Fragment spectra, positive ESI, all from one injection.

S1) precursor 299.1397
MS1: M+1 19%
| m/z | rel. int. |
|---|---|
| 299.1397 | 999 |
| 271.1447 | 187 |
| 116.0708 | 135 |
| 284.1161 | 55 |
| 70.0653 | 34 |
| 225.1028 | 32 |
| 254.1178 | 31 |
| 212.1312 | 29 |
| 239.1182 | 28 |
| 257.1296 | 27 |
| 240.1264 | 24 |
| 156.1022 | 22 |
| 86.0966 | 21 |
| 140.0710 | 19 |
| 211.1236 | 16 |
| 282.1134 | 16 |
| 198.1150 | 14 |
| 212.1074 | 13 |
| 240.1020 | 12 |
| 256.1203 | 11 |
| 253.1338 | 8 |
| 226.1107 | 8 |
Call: Tentative composition C17H19N2O3+. (p = 0.89). It comes off at 104 s. CE 30.

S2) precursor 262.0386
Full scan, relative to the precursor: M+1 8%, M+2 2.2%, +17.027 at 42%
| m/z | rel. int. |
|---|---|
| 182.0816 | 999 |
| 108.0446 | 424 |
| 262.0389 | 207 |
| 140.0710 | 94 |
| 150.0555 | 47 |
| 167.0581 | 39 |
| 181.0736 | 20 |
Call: The ion is C9H12NO6S+. Class: Organic sulfuric acids and derivatives. (p = 1.00). It comes off at 104 s. CE 30.

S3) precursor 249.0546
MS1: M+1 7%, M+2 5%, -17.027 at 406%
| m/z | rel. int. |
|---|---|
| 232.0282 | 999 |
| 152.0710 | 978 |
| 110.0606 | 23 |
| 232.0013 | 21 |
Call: Best structure, with high confidence: Paracetamol sulfate, CC(=O)Nc1ccc(OS(=O)(=O)O)cc1 (C8H9NO5S, [M+NH4]+). Class: Organic sulfuric acids and derivatives. (p = 0.96). It comes off at 104 s. CE 30.
Ranked candidates for C8H9NO5S [M+NH4]+: Paracetamol sulfate, CC(=O)Nc1ccc(OS(=O)(=O)O)cc1, p=0.96 | other, p=0.04

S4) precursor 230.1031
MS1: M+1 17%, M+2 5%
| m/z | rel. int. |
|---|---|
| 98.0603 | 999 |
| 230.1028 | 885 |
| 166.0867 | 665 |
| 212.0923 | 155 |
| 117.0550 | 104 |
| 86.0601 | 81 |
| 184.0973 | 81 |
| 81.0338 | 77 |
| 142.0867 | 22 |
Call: The ion is C10H16NO5+. (p = 1.00). It comes off at 105 s. CE 30.
Ranked candidates for C10H15NO5 [M+H]+: 2-(cyclopropanecarbonylamino)hexanedioic acid, O=C(O)CCCC(NC(=O)C1CC1)C(=O)O, p=0.16 | other, p=0.84

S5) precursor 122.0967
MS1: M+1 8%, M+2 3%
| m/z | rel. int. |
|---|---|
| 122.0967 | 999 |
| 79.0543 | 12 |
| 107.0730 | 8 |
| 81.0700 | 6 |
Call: The ion is C8H12N+. (p = 1.00). It comes off at 105 s. CE 30.

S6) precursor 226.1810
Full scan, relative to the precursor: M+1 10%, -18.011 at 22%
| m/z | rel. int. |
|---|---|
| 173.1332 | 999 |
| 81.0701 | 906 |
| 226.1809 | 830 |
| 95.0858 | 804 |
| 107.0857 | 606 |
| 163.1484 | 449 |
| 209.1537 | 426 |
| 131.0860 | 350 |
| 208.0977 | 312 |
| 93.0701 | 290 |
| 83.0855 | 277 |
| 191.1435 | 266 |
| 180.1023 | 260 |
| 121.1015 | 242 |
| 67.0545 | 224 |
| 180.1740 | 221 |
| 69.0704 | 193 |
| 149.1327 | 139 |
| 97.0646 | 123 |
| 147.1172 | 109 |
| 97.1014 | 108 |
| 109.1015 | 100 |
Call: The ion is C13H24NO2+. (p = 0.99). It comes off at 105 s. CE 30.

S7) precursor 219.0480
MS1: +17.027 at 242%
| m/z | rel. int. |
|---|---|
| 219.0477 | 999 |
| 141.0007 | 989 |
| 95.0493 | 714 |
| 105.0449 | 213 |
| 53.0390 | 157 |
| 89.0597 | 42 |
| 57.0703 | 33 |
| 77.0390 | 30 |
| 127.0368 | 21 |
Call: Ion C12H11O2S+, likely [M+H]+ of C12H10O2S; structure open. Class: Benzene and substituted derivatives. (p = 1.00). It comes off at 105 s. CE 30.
Ranked candidates for C12H10O2S [M+H]+: Diphenylsulfone, O=S(=O)(c1ccccc1)c1ccccc1, p=0.45 | other, p=0.55

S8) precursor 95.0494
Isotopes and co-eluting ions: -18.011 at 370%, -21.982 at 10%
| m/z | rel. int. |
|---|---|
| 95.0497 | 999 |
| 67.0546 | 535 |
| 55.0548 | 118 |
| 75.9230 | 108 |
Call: The ion is C6H7O+. (p = 0.97). It comes off at 105 s. CE 30.

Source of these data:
Source: Homo sapiens
Instrument: Thermo Q Exactive Plus Orbitrap
Run details: method: HILIC, positive mode; material: jejunum lumen supernatant; time: time point 10; factor: Time point 10
Study: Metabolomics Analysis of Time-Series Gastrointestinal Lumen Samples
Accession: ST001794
